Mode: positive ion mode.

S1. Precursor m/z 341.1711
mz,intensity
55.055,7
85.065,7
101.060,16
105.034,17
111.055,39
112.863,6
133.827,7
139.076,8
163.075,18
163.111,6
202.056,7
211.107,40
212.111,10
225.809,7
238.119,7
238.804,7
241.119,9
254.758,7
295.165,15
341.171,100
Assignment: Main product ions: 211.107 C10H15N2O3+, 163.075 C10H11O2+, 111.055 C5H7N2O+. Best ion formula, uncertain: C16H25N2O6+. Eluted at 0.9 min.

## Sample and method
Organism: Homo sapiens
Acquired on: Q Exactive
Study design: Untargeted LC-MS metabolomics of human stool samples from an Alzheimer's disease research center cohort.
Material: stool
Title: U19 Stanford ADRC Samples
Keywords: metabolomics, stool samples
MassIVE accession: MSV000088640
